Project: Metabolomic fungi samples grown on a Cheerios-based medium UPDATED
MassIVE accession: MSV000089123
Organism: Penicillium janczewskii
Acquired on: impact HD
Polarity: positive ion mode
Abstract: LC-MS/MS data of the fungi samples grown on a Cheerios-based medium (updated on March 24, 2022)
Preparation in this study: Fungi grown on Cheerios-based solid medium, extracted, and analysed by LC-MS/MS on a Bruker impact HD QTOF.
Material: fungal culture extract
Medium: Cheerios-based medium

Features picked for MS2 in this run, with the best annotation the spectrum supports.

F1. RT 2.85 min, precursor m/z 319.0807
151.0379 -> 100 [C8H7O3+ loss of C8H8O4], 152.0402 -> 8, 167.0329 -> 49 [C8H7O4+ loss of C8H8O3], 175.0760 -> 6 [C11H11O2+ loss of C5H4O5], 187.0753 -> 5 [C12H11O2+ loss of C4H4O5], 203.0701 -> 7 [C12H11O3+ loss of C4H4O4], 217.0474 -> 6 [C12H9O4+ loss of C4H6O3], 227.0691 -> 7 [C14H11O3+ loss of C2H4O4], 231.0620 -> 6, 283.0590 -> 17 [C16H11O5+ loss of 2 H2O]
Assignment: C16H15O7+; most likely C16H14O7 as [M+H]+. No structure assigned. Estimated probability 0.97.
Chance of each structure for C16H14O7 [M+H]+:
  Octoketide 4b, Cc1cc(O)cc2c1C(=O)CC(O)(Cc1cc(=O)cc(O)o1)O2: 0.29
  Cc1cc(O)cc(O)c1C(=O)Cc1cc(O)cc(O)c1C(=O)O (in silico): 0.07
  none of these: 0.64

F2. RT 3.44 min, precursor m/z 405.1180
177.0888 -> 33, 207.0993 -> 31, 277.0321 -> 24 [C13H9O7+ loss of C7H12O2], 291.0496 -> 93 [C14H11O7+ loss of C6H10O2], 301.0347 -> 25 [C15H9O7+ loss of C5H12O2], 302.0428 -> 72 [C15H10O7+•], 306.0335 -> 50, 319.0446 -> 49 [C15H11O8+ loss of C5H10O], 320.0511 -> 79 [C15H12O8+•], 321.0607 -> 100 [C15H13O8+ loss of C5H8O]
Assignment: C20H21O9+; most likely C20H20O9 as [M+H]+. No structure assigned. Estimated probability 0.95.
Chance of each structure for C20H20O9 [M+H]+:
  Sculezonone B, COc1c(O)c2c3c(c(O)c(O)c(C)c3c1O)C(=O)C(O)(C(C)(C)C(C)=O)C2=O: 0.32
  COc1c(O)c2c3c(c(C)c(O)c(O)c3c1O)C(=O)C(O)(C(C)(C)C(C)=O)C2=O (in silico): 0.03
  none of these: 0.65

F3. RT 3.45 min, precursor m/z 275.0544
189.0530 -> 7 [C11H9O3+ loss of C3H2O3], 193.0479 -> 6 [C10H9O4+ loss of C4H2O2], 201.0542 -> 6 [C12H9O3+ loss of C2H2O3], 217.0488 -> 13 [C12H9O4+ loss of C2H2O2], 219.0276 -> 22 [C11H7O5+ loss of C3H4O], 229.0483 -> 16 [C13H9O4+ loss of CH2O2], 233.0442 -> 4 [C12H9O5+ loss of C2H2O], 235.0590 -> 7, 257.0442 -> 8 [C14H9O5+ loss of H2O], 275.0548 -> 100 [C14H11O6+ (precursor)]
Assignment: C14H11O6+; most likely C14H10O6 as [M+H]+. No structure assigned. Estimated probability 0.97.
Chance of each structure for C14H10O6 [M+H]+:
  Parasperone A, O=c1cc(CO)oc2cc3cc(O)cc(O)c3c(O)c12: 0.22
  none of these: 0.78

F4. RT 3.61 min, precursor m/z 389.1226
275.0542 -> 62 [C14H11O6+ loss of C6H10O2], 285.0386 -> 13 [C15H9O6+ loss of C5H12O2], 286.0456 -> 44 [C15H10O6+•], 287.0512 -> 12, 290.0414 -> 54 [C14H10O7+•], 303.0495 -> 25 [C15H11O7+ loss of C5H10O], 304.0563 -> 36 [C15H12O7+•], 305.0642 -> 100 [C15H13O7+ loss of C5H8O], 306.0668 -> 12, 329.1014 -> 22 [C18H17O6+ loss of C2H4O2]
Assignment: C20H21O8+; most likely C20H20O8 as [M+H]+. No structure assigned. Estimated probability 0.98.
Chance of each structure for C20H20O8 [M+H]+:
  COc1c(O)c2c3c(c(O)cc(C)c3c1O)C(=O)C(O)(C(C)(C)C(C)=O)C2=O: 0.14
  Isomer of aurantionone, COc1c(O)c2c3c(c(C)cc(O)c3c1O)C(=O)C(O)(C(C)(C)C(C)=O)C2=O: 0.14
  peniciherqueinone, COc1c(O)c2c3c(c1O)C(=O)C1(O)C(=C3C(C)=C(O)C2=O)OC(C)C1(C)C: 0.04
  none of these: 0.68

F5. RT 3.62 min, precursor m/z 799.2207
209.0798 -> 6 [C11H13O4+], 275.0530 -> 3, 305.0647 -> 3, 326.0389 -> 100, 327.0457 -> 41, 328.0504 -> 5, 411.1045 -> 17, 412.1104 -> 5, 413.1220 -> 17, 487.0980 -> 4
Assignment: Composition C40H40NaO16+; not identified further. Estimated probability 0.93.
Chance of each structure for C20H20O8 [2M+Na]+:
  Isomer of aurantionone, COc1c(O)c2c3c(c(C)cc(O)c3c1O)C(=O)C(O)(C(C)(C)C(C)=O)C2=O: 0.06
  COc1c(O)c2c3c(c(O)cc(C)c3c1O)C(=O)C(O)(C(C)(C)C(C)=O)C2=O: 0.04
  none of these: 0.90

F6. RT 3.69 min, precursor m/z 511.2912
72.0798 -> 5 [C4H10N+], 120.0794 -> 100 [C8H10N+], 121.0823 -> 10, 219.1480 -> 33 [C13H19N2O+], 220.1511 -> 6, 247.1433 -> 13 [C14H19N2O2+], 265.1546 -> 22 [C14H21N2O3+], 266.1572 -> 5, 267.1485 -> 14 [C17H19N2O+], 295.1434 -> 5 [C18H19N2O2+]
Assignment: C28H39N4O5+; most likely C28H38N4O5 as [M+H]+. No structure assigned. Likely class: Polypeptides. Estimated probability 0.99.
Chance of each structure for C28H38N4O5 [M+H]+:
  CC(C)C(N)C(=O)NC(Cc1ccccc1)C(=O)NC(Cc1ccccc1)C(=O)NC(C(=O)O)C(C)C (in silico): 0.20
  Bilaid A, CC(C)C(NC(=O)C(N)Cc1ccccc1)C(=O)NC(C(=O)NC(Cc1ccccc1)C(=O)O)C(C)C: 0.05
  none of these: 0.75

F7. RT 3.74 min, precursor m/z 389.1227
177.0867 -> 12, 275.0533 -> 61 [C14H11O6+ loss of C6H10O2], 276.0571 -> 14, 286.0467 -> 59 [C15H10O6+•], 287.0512 -> 16, 290.0414 -> 35 [C14H10O7+•], 303.0493 -> 37 [C15H11O7+ loss of C5H10O], 304.0565 -> 73 [C15H12O7+•], 305.0646 -> 100 [C15H13O7+ loss of C5H8O], 306.0696 -> 14
Assignment: C20H21O8+; most likely C20H20O8 as [M+H]+. No structure assigned. Estimated probability 0.97.
Chance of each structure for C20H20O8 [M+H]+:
  COc1c(O)c2c3c(c(O)cc(C)c3c1O)C(=O)C(O)(C(C)(C)C(C)=O)C2=O: 0.14
  Isomer of aurantionone, COc1c(O)c2c3c(c(C)cc(O)c3c1O)C(=O)C(O)(C(C)(C)C(C)=O)C2=O: 0.14
  peniciherqueinone, COc1c(O)c2c3c(c1O)C(=O)C1(O)C(=C3C(C)=C(O)C2=O)OC(C)C1(C)C: 0.04
  none of these: 0.68

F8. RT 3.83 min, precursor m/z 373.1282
275.0526 -> 16 [C14H11O6+ loss of C6H10O], 313.0691 -> 38 [C17H13O6+ loss of C3H8O], 325.0708 -> 23 [C18H13O6+ loss of C2H8O], 340.0940 -> 13 [C19H16O6+•], 343.0797 -> 37 [C18H15O7+ loss of C2H6], 343.1159 -> 11 [C19H19O6+ loss of CH2O], 344.0847 -> 8, 355.1164 -> 18 [C20H19O6+ loss of H2O], 358.1038 -> 10 [C19H18O7+•], 373.1274 -> 100 [C20H21O7+ (precursor)]
Assignment: C20H21O7+; most likely C20H20O7 as [M+H]+. No structure assigned. Estimated probability 0.92.

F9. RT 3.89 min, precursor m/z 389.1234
275.0560 -> 38 [C14H11O6+ loss of C6H10O2], 276.0266 -> 22 [C13H8O7+•], 290.0429 -> 49 [C14H10O7+•], 291.0480 -> 65 [C14H11O7+ loss of C6H10O], 304.0557 -> 23 [C15H12O7+•], 305.0655 -> 100 [C15H13O7+ loss of C5H8O], 306.0361 -> 23 [C14H10O8+•], 319.0557 -> 44, 321.0601 -> 37 [C15H13O8+ loss of C5H8], 371.1134 -> 22 [C20H19O7+ loss of H2O]
Assignment: C20H21O8+; most likely C20H20O8 as [M+H]+. No structure assigned. Estimated probability 0.91.
Chance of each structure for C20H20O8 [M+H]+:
  peniciherqueinone, COc1c(O)c2c3c(c1O)C(=O)C1(O)C(=C3C(C)=C(O)C2=O)OC(C)C1(C)C: 0.21
  COc1c(O)c2c3c(c(O)cc(C)c3c1O)C(=O)C(O)(C(C)(C)C(C)=O)C2=O: 0.07
  COc1c(O)c2c3c(c1O)C(=O)C1(O)OC(C)C(C)(C)C1=C3C(C)=C(O)C2=O: 0.04
  Isomer of aurantionone, COc1c(O)c2c3c(c(C)cc(O)c3c1O)C(=O)C(O)(C(C)(C)C(C)=O)C2=O: 0.04
  none of these: 0.64

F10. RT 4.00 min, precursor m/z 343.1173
213.0535 -> 3 [C13H9O3+ loss of C6H10O3], 233.0435 -> 3 [C12H9O5+ loss of C7H10O], 259.0593 -> 8 [C14H11O5+ loss of C5H8O], 275.0533 -> 2, 287.0543 -> 59 [C15H11O6+ loss of C4H8], 288.0577 -> 10, 289.0603 -> 1, 301.0700 -> 25 [C16H13O6+ loss of C3H6], 302.0737 -> 4, 343.1175 -> 100 [C19H19O6+ (precursor)]
Assignment: C19H19O6+; most likely C19H18O6 as [M+H]+. No structure assigned. Estimated probability 0.98.
Chance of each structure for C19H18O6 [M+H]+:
  C=CC(C)(C)c1c(O)c2c3c(c(O)cc(C)c3c1O)C(O)=C(O)C2=O: 0.19
  1,4,6-Trihydroxy-5-methoxy-7-prenylxanthone, COc1c(O)c(CC=C(C)C)cc2c(=O)c3c(O)ccc(O)c3oc12: 0.07
  Umbilicaxanthone A, COc1cc(CC=C(C)C)c(O)c2c(=O)c3cc(O)cc(O)c3oc12: 0.07
  none of these: 0.67

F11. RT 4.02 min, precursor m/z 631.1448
275.0536 -> 100 [C14H11O6+], 301.0342 -> 63 [C15H9O7+], 385.0891 -> 57 [C20H17O8+], 515.0607 -> 33 [C27H15O11+ loss of C6H12O2], 517.0768 -> 24 [C27H17O11+ loss of C6H10O2], 543.0574 -> 34 [C28H15O12+ loss of C5H12O], 567.1212 -> 24, 595.1221 -> 50 [C33H23O11+ loss of 2 H2O], 613.1350 -> 50 [C33H25O12+ loss of H2O], 614.1370 -> 22
Assignment: C33H27O13+; most likely C33H26O13 as [M+H]+. No structure assigned. Estimated probability 0.92.

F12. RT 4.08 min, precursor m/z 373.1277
275.0547 -> 20 [C14H11O6+ loss of C6H10O], 305.0647 -> 15 [C15H13O7+ loss of C5H8], 313.0707 -> 9 [C17H13O6+ loss of C3H8O], 325.0695 -> 17 [C18H13O6+ loss of C2H8O], 327.0858 -> 26 [C18H15O6+ loss of C2H6O], 327.1203 -> 11 [C19H19O5+ loss of CH2O2], 340.0940 -> 14 [C19H16O6+•], 355.1170 -> 35 [C20H19O6+ loss of H2O], 356.1207 -> 9, 373.1280 -> 100 [C20H21O7+ (precursor)]
Assignment: C20H21O7+; most likely C20H20O7 as [M+H]+. No structure assigned. Estimated probability 0.76.
Chance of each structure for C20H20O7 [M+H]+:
  isoherqueinone, COc1c(O)c2c3c(c1O)C(=O)C1(O)C(=C3C(C)=CC2=O)OC(C)C1(C)C: 0.19
  Atrovenetinone methyl acetal, COC1(O)C(=O)c2c(O)cc(C)c3c4c(c(O)c(c23)C1=O)C(C)(C)C(C)O4: 0.04
  none of these: 0.77

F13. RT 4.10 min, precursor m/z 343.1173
229.0487 -> 4, 240.2315 -> 17, 241.2352 -> 2, 257.0421 -> 2, 275.0544 -> 100 [C14H11O6+ loss of C5H8], 276.0575 -> 17, 277.0614 -> 2, 287.0541 -> 14 [C15H11O6+ loss of C4H8], 301.0704 -> 5 [C16H13O6+ loss of C3H6], 343.1169 -> 13 [C19H19O6+ (precursor)]
Assignment: C19H19O6+; most likely C19H18O6 as [M+H]+. No structure assigned. Estimated probability 0.96.
Chance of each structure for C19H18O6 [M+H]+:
  C=CC(C)(C)c1c(O)c2c3c(c(O)c(O)c(O)c3c1O)C(=O)C=C2C: 0.07
  isocudraniaxanthone B, C=CC(C)(C)c1c(OC)cc(O)c2c(=O)c3ccc(O)c(O)c3oc12: 0.05
  none of these: 0.88

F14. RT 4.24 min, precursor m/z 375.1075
231.0641 -> 9 [C13H11O4+ loss of C6H8O4], 243.1011 -> 7 [C15H15O3+ loss of C4H4O5], 275.0545 -> 9 [C14H11O6+ loss of C5H8O2], 285.1115 -> 69 [C17H17O4+ loss of C2H2O4], 286.1149 -> 12, 287.1269 -> 19 [C17H19O4+ loss of C2O4], 311.0910 -> 100 [C18H15O5+ loss of CH2O2 + H2O], 312.0942 -> 22, 357.0972 -> 33 [C19H17O7+ loss of H2O], 358.1006 -> 7
Assignment: C19H19O8+; most likely C19H18O8 as [M+H]+. No structure assigned. Estimated probability 0.90.

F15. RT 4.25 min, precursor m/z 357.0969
261.0388 -> 4, 267.1014 -> 4 [C17H15O3+ loss of C2H2O4], 301.0701 -> 7 [C16H13O6+ loss of C3H4O], 311.0910 -> 100 [C18H15O5+ loss of CH2O2], 312.0943 -> 20, 313.0720 -> 4 [C17H13O6+ loss of C2H4O], 327.0861 -> 28 [C18H15O6+ loss of CH2O], 328.0900 -> 6, 342.1102 -> 6, 357.0978 -> 18 [C19H17O7+ (precursor)]
Assignment: Composition C19H17O7+; not identified further. Estimated probability 1.00.

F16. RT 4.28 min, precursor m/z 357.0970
261.0371 -> 22 [C13H9O6+ loss of C6H8O], 301.0702 -> 26 [C16H13O6+ loss of C3H4O], 311.0912 -> 100 [C18H15O5+ loss of CH2O2], 312.0932 -> 22, 313.0709 -> 18 [C17H13O6+ loss of C2H4O], 327.0858 -> 99 [C18H15O6+ loss of CH2O], 328.0874 -> 21, 329.1010 -> 19 [C18H17O6+ loss of CO], 342.1086 -> 18, 357.0976 -> 23 [C19H17O7+ (precursor)]
Assignment: Composition C19H17O7+; not identified further. Estimated probability 1.00.

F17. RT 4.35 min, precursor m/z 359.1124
274.0467 -> 80 [C14H10O6+•], 275.0488 -> 14, 289.0701 -> 100 [C15H13O6+ loss of C4H6O], 290.0746 -> 20, 301.0692 -> 8 [C16H13O6+ loss of C3H6O], 303.0491 -> 10 [C15H11O7+ loss of C4H8], 311.0898 -> 11 [C18H15O5+ loss of CH4O2], 327.0861 -> 22 [C18H15O6+ loss of CH4O], 357.1317 -> 21, 359.1134 -> 26 [C19H19O7+ (precursor)]
Assignment: Composition C19H19O7+; not identified further. Estimated probability 0.94.

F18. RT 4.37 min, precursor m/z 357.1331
274.0466 -> 96 [C14H10O6+•], 275.0501 -> 14, 276.0522 -> 2, 289.0702 -> 100 [C15H13O6+ loss of C5H8], 290.0737 -> 16, 291.0762 -> 2, 301.0702 -> 3, 311.0909 -> 2, 327.0867 -> 8 [C18H15O6+ loss of C2H6], 357.1331 -> 6 [C20H21O6+ (precursor)]
Assignment: C20H21O6+; most likely C20H20O6 as [M+H]+. No structure assigned. Estimated probability 0.94.

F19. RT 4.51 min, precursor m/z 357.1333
274.0468 -> 61 [C14H10O6+•], 286.0473 -> 38 [C15H10O6+•], 289.0701 -> 62 [C15H13O6+ loss of C5H8], 301.0692 -> 95 [C16H13O6+ loss of C4H8], 311.0896 -> 34 [C18H15O5+ loss of C2H6O], 313.1049 -> 36 [C18H17O5+ loss of C2H4O], 326.0777 -> 44, 327.0851 -> 83 [C18H15O6+ loss of C2H6], 341.1039 -> 25, 357.1333 -> 100 [C20H21O6+ (precursor)]
Assignment: C20H21O6+; most likely C20H20O6 as [M+H]+. No structure assigned. Estimated probability 0.74.

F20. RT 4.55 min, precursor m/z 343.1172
233.0438 -> 9 [C12H9O5+ loss of C7H10O], 257.0450 -> 9 [C14H9O5+ loss of C5H10O], 259.0588 -> 14 [C14H11O5+ loss of C5H8O], 275.0544 -> 53 [C14H11O6+ loss of C5H8], 287.0533 -> 49 [C15H11O6+ loss of C4H8], 288.0567 -> 11, 301.0720 -> 32 [C16H13O6+ loss of C3H6], 311.0903 -> 15 [C18H15O5+ loss of CH4O], 313.0667 -> 16, 343.1167 -> 100 [C19H19O6+ (precursor)]
Assignment: C19H19O6+; most likely C19H18O6 as [M+H]+. No structure assigned. Estimated probability 0.96.
Chance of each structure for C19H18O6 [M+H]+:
  C=CC(C)(C)c1c(O)c2c3c(c(O)c(O)c(O)c3c1O)C(=O)C=C2C: 0.07
  isocudraniaxanthone B, C=CC(C)(C)c1c(OC)cc(O)c2c(=O)c3ccc(O)c(O)c3oc12: 0.05
  none of these: 0.88

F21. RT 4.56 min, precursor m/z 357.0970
255.0282 -> 4, 267.1009 -> 5 [C17H15O3+ loss of C2H2O4], 268.0720 -> 4, 283.0970 -> 4, 286.0463 -> 5, 301.0700 -> 14 [C16H13O6+ loss of C3H4O], 311.0910 -> 100 [C18H15O5+ loss of CH2O2], 312.0943 -> 19, 339.0859 -> 4, 357.0974 -> 18 [C19H17O7+ (precursor)]
Assignment: Composition C19H17O7+; not identified further. Estimated probability 0.99.

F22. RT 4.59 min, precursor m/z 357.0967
255.0282 -> 6, 257.0430 -> 7 [C14H9O5+ loss of C5H8O2], 267.1001 -> 7 [C17H15O3+ loss of C2H2O4], 311.0909 -> 100 [C18H15O5+ loss of CH2O2], 312.0952 -> 20, 313.1052 -> 10 [C18H17O5+ loss of CO2], 326.0779 -> 8, 327.0852 -> 6 [C18H15O6+ loss of CH2O], 341.1023 -> 6, 357.0970 -> 15 [C19H17O7+ (precursor)]
Assignment: Composition C19H17O7+; not identified further. Estimated probability 0.99.

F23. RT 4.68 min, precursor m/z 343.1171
233.0432 -> 3 [C12H9O5+ loss of C7H10O], 257.0429 -> 3 [C14H9O5+ loss of C5H10O], 259.0587 -> 7 [C14H11O5+ loss of C5H8O], 275.0540 -> 30 [C14H11O6+ loss of C5H8], 276.0578 -> 4, 287.0544 -> 52 [C15H11O6+ loss of C4H8], 288.0577 -> 9, 301.0698 -> 22 [C16H13O6+ loss of C3H6], 302.0728 -> 3, 343.1169 -> 100 [C19H19O6+ (precursor)]
Assignment: C19H19O6+; most likely C19H18O6 as [M+H]+. No structure assigned. Estimated probability 0.96.
Chance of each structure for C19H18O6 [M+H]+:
  C=CC(C)(C)c1c(O)c2c3c(c(O)cc(C)c3c1O)C(O)=C(O)C2=O: 0.19
  1,4,6-Trihydroxy-5-methoxy-7-prenylxanthone, COc1c(O)c(CC=C(C)C)cc2c(=O)c3c(O)ccc(O)c3oc12: 0.07
  Umbilicaxanthone A, COc1cc(CC=C(C)C)c(O)c2c(=O)c3cc(O)cc(O)c3oc12: 0.07
  none of these: 0.67

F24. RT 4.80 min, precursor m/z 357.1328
274.0469 -> 100 [C14H10O6+•], 275.0503 -> 16, 289.0705 -> 95 [C15H13O6+ loss of C5H8], 290.0743 -> 14, 301.0719 -> 3, 313.1067 -> 4, 326.0781 -> 3, 327.0858 -> 10 [C18H15O6+ loss of C2H6], 341.1027 -> 3, 357.1335 -> 9 [C20H21O6+ (precursor)]
Assignment: C20H21O6+; most likely C20H20O6 as [M+H]+. No structure assigned. Estimated probability 0.94.

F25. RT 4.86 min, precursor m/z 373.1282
259.0590 -> 7 [C14H11O5+ loss of C6H10O2], 275.0547 -> 24 [C14H11O6+ loss of C6H10O], 303.0509 -> 8 [C15H11O7+ loss of C5H10], 305.0656 -> 10 [C15H13O7+ loss of C5H8], 317.0652 -> 8 [C16H13O7+ loss of C4H8], 342.1265 -> 7, 343.0822 -> 63 [C18H15O7+ loss of C2H6], 344.0861 -> 10, 358.1040 -> 11 [C19H18O7+•], 373.1289 -> 100 [C20H21O7+ (precursor)]
Assignment: C20H21O7+; most likely C20H20O7 as [M+H]+. No structure assigned. Estimated probability 0.95.

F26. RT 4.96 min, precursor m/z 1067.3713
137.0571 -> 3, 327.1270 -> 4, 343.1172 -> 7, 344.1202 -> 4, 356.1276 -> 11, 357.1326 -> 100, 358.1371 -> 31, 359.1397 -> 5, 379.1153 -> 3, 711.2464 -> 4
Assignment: Unassigned.

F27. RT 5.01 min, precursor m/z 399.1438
297.0768 -> 24 [C17H13O5+ loss of C5H10O2], 311.1268 -> 58 [C19H19O4+ loss of C3H4O3], 312.1301 -> 16, 313.1078 -> 15 [C18H17O5+ loss of C4H6O2], 339.1233 -> 90 [C20H19O5+ loss of C2H4O2], 340.1239 -> 16, 341.1041 -> 26, 353.1388 -> 100 [C21H21O5+ loss of CH2O2], 354.1420 -> 28, 381.1338 -> 86 [C22H21O6+ loss of H2O]
Assignment: C22H23O7+; most likely C22H22O7 as [M+H]+. No structure assigned. Estimated probability 0.93.
Chance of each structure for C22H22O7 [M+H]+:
  CC(=O)CC1(O)C(=O)c2c(O)cc(C)c3c4c(c(O)c(c23)C1=O)C(C)(C)C(C)O4: 0.30
  none of these: 0.70

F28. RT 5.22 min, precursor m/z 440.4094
85.0632 -> 4, 102.0898 -> 13, 123.1157 -> 4 [C9H15+], 283.2626 -> 65 [C18H35O2+ loss of C9H19NO], 284.2656 -> 13, 300.2887 -> 13 [C18H38NO2+ loss of C9H16O], 301.2940 -> 3, 340.3203 -> 100 [C21H42NO2+ loss of C6H12O], 341.3240 -> 23, 440.4097 -> 45 [C27H54NO3+ (precursor)]
Assignment: C27H54NO3+; most likely C27H53NO3 as [M+H]+. No structure assigned. Likely class: Fatty Acyls. Estimated probability 0.97.
Chance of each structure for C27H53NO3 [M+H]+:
  CCCCCCCCCCCCCCCC(=O)OCCN1C(C)(C)CC(O)CC1(C)C (in silico): 0.21
  none of these: 0.79

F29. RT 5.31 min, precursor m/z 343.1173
213.0536 -> 2, 233.0440 -> 2 [C12H9O5+ loss of C7H10O], 259.0596 -> 6 [C14H11O5+ loss of C5H8O], 275.0548 -> 3 [C14H11O6+ loss of C5H8], 287.0543 -> 49 [C15H11O6+ loss of C4H8], 288.0571 -> 9, 289.0594 -> 1, 301.0702 -> 23 [C16H13O6+ loss of C3H6], 302.0731 -> 3, 343.1175 -> 100 [C19H19O6+ (precursor)]
Assignment: Composition C19H19O6+; not identified further. Estimated probability 0.98.

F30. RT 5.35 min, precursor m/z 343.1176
213.0536 -> 2 [C13H9O3+ loss of C6H10O3], 233.0439 -> 2 [C12H9O5+ loss of C7H10O], 259.0603 -> 6 [C14H11O5+ loss of C5H8O], 275.0547 -> 3 [C14H11O6+ loss of C5H8], 287.0547 -> 46 [C15H11O6+ loss of C4H8], 288.0585 -> 9, 289.0598 -> 2, 301.0704 -> 22 [C16H13O6+ loss of C3H6], 302.0736 -> 5, 343.1175 -> 100 [C19H19O6+ (precursor)]
Assignment: C19H19O6+; most likely C19H18O6 as [M+H]+. No structure assigned. Estimated probability 0.98.
Chance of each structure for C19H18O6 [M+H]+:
  C=CC(C)(C)c1c(O)c2c3c(c(O)cc(C)c3c1O)C(O)=C(O)C2=O: 0.19
  1,4,6-Trihydroxy-5-methoxy-7-prenylxanthone, COc1c(O)c(CC=C(C)C)cc2c(=O)c3c(O)ccc(O)c3oc12: 0.07
  Umbilicaxanthone A, COc1cc(CC=C(C)C)c(O)c2c(=O)c3cc(O)cc(O)c3oc12: 0.07
  none of these: 0.67

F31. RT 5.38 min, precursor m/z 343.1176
106.0636 -> 5, 150.0537 -> 7, 213.0534 -> 3 [C13H9O3+ loss of C6H10O3], 259.0592 -> 7 [C14H11O5+ loss of C5H8O], 275.0547 -> 4 [C14H11O6+ loss of C5H8], 287.0548 -> 49 [C15H11O6+ loss of C4H8], 288.0577 -> 8, 301.0705 -> 22 [C16H13O6+ loss of C3H6], 302.0749 -> 3, 343.1178 -> 100 [C19H19O6+ (precursor)]
Assignment: C19H19O6+; most likely C19H18O6 as [M+H]+. No structure assigned. Estimated probability 0.97.
Chance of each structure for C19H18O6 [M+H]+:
  C=CC(C)(C)c1c(O)c2c3c(c(O)cc(C)c3c1O)C(O)=C(O)C2=O: 0.19
  1,4,6-Trihydroxy-5-methoxy-7-prenylxanthone, COc1c(O)c(CC=C(C)C)cc2c(=O)c3c(O)ccc(O)c3oc12: 0.07
  Umbilicaxanthone A, COc1cc(CC=C(C)C)c(O)c2c(=O)c3cc(O)cc(O)c3oc12: 0.07
  none of these: 0.67

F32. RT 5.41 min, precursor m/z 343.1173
213.0533 -> 2 [C13H9O3+ loss of C6H10O3], 233.0425 -> 2 [C12H9O5+ loss of C7H10O], 259.0593 -> 7 [C14H11O5+ loss of C5H8O], 275.0548 -> 4 [C14H11O6+ loss of C5H8], 287.0546 -> 49 [C15H11O6+ loss of C4H8], 288.0579 -> 8, 289.0622 -> 1, 301.0704 -> 23 [C16H13O6+ loss of C3H6], 302.0725 -> 4, 343.1173 -> 100 [C19H19O6+ (precursor)]
Assignment: Composition C19H19O6+; not identified further. Estimated probability 0.98.

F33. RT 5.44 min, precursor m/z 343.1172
213.0531 -> 2 [C13H9O3+ loss of C6H10O3], 233.0441 -> 3 [C12H9O5+ loss of C7H10O], 259.0591 -> 7 [C14H11O5+ loss of C5H8O], 275.0544 -> 3 [C14H11O6+ loss of C5H8], 287.0541 -> 52 [C15H11O6+ loss of C4H8], 288.0570 -> 8, 289.0603 -> 1, 301.0700 -> 20 [C16H13O6+ loss of C3H6], 302.0738 -> 4, 343.1167 -> 100 [C19H19O6+ (precursor)]
Assignment: C19H19O6+; most likely C19H18O6 as [M+H]+. No structure assigned. Estimated probability 0.98.
Chance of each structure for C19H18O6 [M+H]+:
  C=CC(C)(C)c1c(O)c2c3c(c(O)cc(C)c3c1O)C(O)=C(O)C2=O: 0.19
  1,4,6-Trihydroxy-5-methoxy-7-prenylxanthone, COc1c(O)c(CC=C(C)C)cc2c(=O)c3c(O)ccc(O)c3oc12: 0.07
  Umbilicaxanthone A, COc1cc(CC=C(C)C)c(O)c2c(=O)c3cc(O)cc(O)c3oc12: 0.07
  none of these: 0.67

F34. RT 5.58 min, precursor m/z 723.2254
597.1586 -> 6, 609.1556 -> 9, 625.1557 -> 15 [C34H33BrF3O3+ loss of CH10N2O3], 640.1459 -> 7 [C30H34BrF3NO6+ loss of C5H9N], 641.1454 -> 8, 653.1495 -> 9 [C30H33BrF3N2O6+ loss of C5H10], 654.1568 -> 6, 677.2205 -> 7 [C34H41BrF3N2O4+ loss of CH2O2], 705.2143 -> 6 [C35H41BrF3N2O5+ loss of H2O], 723.2242 -> 100 [C35H43BrF3N2O6+ (precursor)]
Assignment: Formula C35H42BrF3N2O6 ([M+H]+), rings plus double bonds: 14. No structure assigned.

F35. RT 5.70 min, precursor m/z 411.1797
123.0404 -> 2, 209.0796 -> 2, 259.0608 -> 3, 287.0541 -> 23 [C15H11O6+ loss of C9H16], 288.0580 -> 4, 301.0682 -> 9 [C16H13O6+ loss of C8H14], 311.2920 -> 2, 343.1169 -> 100 [C19H19O6+ loss of C5H8], 344.1201 -> 22, 345.1214 -> 4
Assignment: C24H27O6+; most likely C24H26O6 as [M+H]+. No structure assigned. Likely class: Benzopyrans. Estimated probability 0.96.

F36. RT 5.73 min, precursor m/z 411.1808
287.0539 -> 15 [C15H11O6+ loss of C9H16], 288.0583 -> 3, 301.0694 -> 7 [C16H13O6+ loss of C8H14], 343.1176 -> 100 [C19H19O6+ loss of C5H8], 344.1212 -> 20, 345.1232 -> 2
Assignment: C24H27O6+; most likely C24H26O6 as [M+H]+. No structure assigned. Likely class: Benzopyrans. Estimated probability 0.96.

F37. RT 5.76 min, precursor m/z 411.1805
209.0779 -> 1, 287.0554 -> 18 [C15H11O6+ loss of C9H16], 288.0572 -> 2, 301.0711 -> 7 [C16H13O6+ loss of C8H14], 302.0741 -> 1, 343.1176 -> 100 [C19H19O6+ loss of C5H8], 344.1211 -> 19, 345.1227 -> 3
Assignment: C24H27O6+; most likely C24H26O6 as [M+H]+. No structure assigned. Likely class: Benzopyrans. Estimated probability 0.96.

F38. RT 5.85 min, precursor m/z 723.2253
476.2973 -> 22, 477.3000 -> 5, 597.1582 -> 7, 609.1530 -> 5, 625.1505 -> 10, 653.1445 -> 10 [C30H33BrF3N2O6+ loss of C5H10], 655.1630 -> 4 [C30H35BrF3N2O6+ loss of C5H8], 677.2188 -> 8 [C34H41BrF3N2O4+ loss of CH2O2], 705.2116 -> 7 [C35H41BrF3N2O5+ loss of H2O], 723.2258 -> 100 [C35H43BrF3N2O6+ (precursor)]
Assignment: C35H43BrF3N2O6+ fits the precursor and fragments; [M+H]+ of C35H42BrF3N2O6. Structure not assigned.
